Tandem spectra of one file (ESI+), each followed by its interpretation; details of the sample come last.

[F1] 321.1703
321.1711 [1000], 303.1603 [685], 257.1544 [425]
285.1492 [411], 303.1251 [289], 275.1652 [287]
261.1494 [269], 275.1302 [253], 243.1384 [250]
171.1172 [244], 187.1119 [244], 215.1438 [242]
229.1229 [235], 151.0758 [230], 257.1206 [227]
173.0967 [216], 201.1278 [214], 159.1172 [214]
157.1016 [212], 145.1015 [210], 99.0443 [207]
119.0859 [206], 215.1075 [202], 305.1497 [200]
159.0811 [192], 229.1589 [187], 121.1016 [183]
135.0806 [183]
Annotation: C18H25O5+; most likely C18H24O5 as [M+H]+. No structure assigned. tR 5.8 min.
Peak formulas, by exact mass: 321.1711: C18H25O5+ (precursor); 303.1603: C18H23O4+; 285.1492: C18H21O3+; 275.1652: C17H23O3+; 261.1494: C16H21O3+; 257.1544: C17H21O2+; 243.1384: C16H19O2+; 229.1589: C16H21O+; 229.1229: C15H17O2+; 215.1438: C15H19O+; 215.1075: C14H15O2+; 201.1278: C14H17O+; 187.1119: C13H15O+; 173.0967: C12H13O+; 171.1172: C13H15+; 159.1172: C12H15+; 159.0811: C11H11O+; 157.1016: C12H13+; 151.0758: C9H11O2+; 145.1015: C11H13+; 135.0806: C9H11O+; 121.1016: C9H13+; 119.0859: C9H11+; 99.0443: C5H7O2+

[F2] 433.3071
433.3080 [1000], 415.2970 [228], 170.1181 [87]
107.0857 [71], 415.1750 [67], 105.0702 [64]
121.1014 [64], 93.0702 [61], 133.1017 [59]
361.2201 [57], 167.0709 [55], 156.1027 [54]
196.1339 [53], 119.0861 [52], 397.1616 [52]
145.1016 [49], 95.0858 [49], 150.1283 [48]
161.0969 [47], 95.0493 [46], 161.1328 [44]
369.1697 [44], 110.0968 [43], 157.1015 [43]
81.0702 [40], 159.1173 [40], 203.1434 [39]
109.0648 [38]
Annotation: Ion formula probably C25H41N2O4+. tR 5.8 min.
Peak formulas, by exact mass: 433.3080: C25H41N2O4+ (precursor); 415.2970: C25H39N2O3+; 203.1434: C14H19O+; 196.1339: C11H18NO2+; 170.1181: C9H16NO2+; 167.0709: C9H11O3+; 161.1328: C12H17+; 161.0969: C11H13O+; 159.1173: C12H15+; 157.1015: C12H13+; 156.1027: C8H14NO2+; 150.1283: C10H16N+; 145.1016: C11H13+; 133.1017: C10H13+; 121.1014: C9H13+; 119.0861: C9H11+; 110.0968: C7H12N+; 109.0648: C7H9O+; 107.0857: C8H11+; 105.0702: C8H9+; 95.0858: C7H11+; 95.0493: C6H7O+; 93.0702: C7H9+; 81.0702: C6H9+

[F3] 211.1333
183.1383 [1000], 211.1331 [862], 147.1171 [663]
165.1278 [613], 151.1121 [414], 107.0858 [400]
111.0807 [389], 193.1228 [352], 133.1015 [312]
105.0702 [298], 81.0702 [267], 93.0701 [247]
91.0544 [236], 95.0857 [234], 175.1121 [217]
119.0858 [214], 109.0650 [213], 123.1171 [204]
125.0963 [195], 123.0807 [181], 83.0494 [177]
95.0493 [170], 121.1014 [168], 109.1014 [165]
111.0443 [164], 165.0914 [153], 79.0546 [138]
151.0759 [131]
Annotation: The ion is C12H19O3+. tR 5.9 min.
Peak formulas, by exact mass: 211.1331: C12H19O3+ (precursor); 193.1228: C12H17O2+; 183.1383: C11H19O2+; 175.1121: C12H15O+; 165.1278: C11H17O+; 165.0914: C10H13O2+; 151.1121: C10H15O+; 151.0759: C9H11O2+; 147.1171: C11H15+; 133.1015: C10H13+; 125.0963: C8H13O+; 123.1171: C9H15+; 123.0807: C8H11O+; 121.1014: C9H13+; 119.0858: C9H11+; 111.0807: C7H11O+; 111.0443: C6H7O2+; 109.1014: C8H13+; 109.0650: C7H9O+; 107.0858: C8H11+; 105.0702: C8H9+; 95.0857: C7H11+; 95.0493: C6H7O+; 93.0701: C7H9+; 91.0544: C7H7+; 83.0494: C5H7O+; 81.0702: C6H9+; 79.0546: C6H7+

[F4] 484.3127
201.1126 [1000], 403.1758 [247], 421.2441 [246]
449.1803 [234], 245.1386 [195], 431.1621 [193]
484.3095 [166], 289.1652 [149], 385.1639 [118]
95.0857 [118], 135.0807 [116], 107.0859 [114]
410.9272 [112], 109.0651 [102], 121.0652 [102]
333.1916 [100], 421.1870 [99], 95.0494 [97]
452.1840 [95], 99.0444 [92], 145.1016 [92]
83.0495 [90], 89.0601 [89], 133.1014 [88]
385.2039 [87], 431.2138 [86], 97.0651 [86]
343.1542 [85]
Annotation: C22H46NO10+; most likely C22H42O10 as [M+NH4]+. No structure assigned. tR 5.9 min.
Peak formulas, by exact mass: 484.3095: C22H46NO10+ (precursor); 421.2441: C20H37O9+; 245.1386: C12H21O5+; 201.1126: C10H17O4+; 145.1016: C11H13+; 135.0807: C9H11O+; 133.1014: C10H13+; 121.0652: C8H9O+; 109.0651: C7H9O+; 107.0859: C8H11+; 99.0444: C5H7O2+; 97.0651: C6H9O+; 95.0857: C7H11+; 95.0494: C6H7O+; 89.0601: C4H9O2+; 83.0495: C5H7O+

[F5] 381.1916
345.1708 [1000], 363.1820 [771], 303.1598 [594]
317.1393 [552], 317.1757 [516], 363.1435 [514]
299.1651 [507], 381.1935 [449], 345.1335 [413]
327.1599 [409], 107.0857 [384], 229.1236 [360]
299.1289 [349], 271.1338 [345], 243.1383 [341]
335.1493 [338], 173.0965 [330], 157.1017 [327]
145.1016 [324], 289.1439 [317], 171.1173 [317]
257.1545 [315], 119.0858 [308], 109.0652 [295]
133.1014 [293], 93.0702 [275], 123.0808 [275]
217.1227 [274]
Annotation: C20H29O7+; most likely C20H28O7 as [M+H]+. No structure assigned. tR 5.9 min.
Peak formulas, by exact mass: 381.1935: C20H29O7+ (precursor); 363.1820: C20H27O6+; 345.1708: C20H25O5+; 335.1493: C18H23O6+; 327.1599: C20H23O4+; 317.1757: C19H25O4+; 317.1393: C18H21O5+; 303.1598: C18H23O4+; 299.1651: C19H23O3+; 299.1289: C18H19O4+; 289.1439: C17H21O4+; 271.1338: C17H19O3+; 257.1545: C17H21O2+; 243.1383: C16H19O2+; 229.1236: C15H17O2+; 217.1227: C14H17O2+; 173.0965: C12H13O+; 171.1173: C13H15+; 157.1017: C12H13+; 145.1016: C11H13+; 133.1014: C10H13+; 123.0808: C8H11O+; 119.0858: C9H11+; 109.0652: C7H9O+; 107.0857: C8H11+; 93.0702: C7H9+

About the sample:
Source given for the study: environmental samples
Mass spectrometer: Q Exactive
Study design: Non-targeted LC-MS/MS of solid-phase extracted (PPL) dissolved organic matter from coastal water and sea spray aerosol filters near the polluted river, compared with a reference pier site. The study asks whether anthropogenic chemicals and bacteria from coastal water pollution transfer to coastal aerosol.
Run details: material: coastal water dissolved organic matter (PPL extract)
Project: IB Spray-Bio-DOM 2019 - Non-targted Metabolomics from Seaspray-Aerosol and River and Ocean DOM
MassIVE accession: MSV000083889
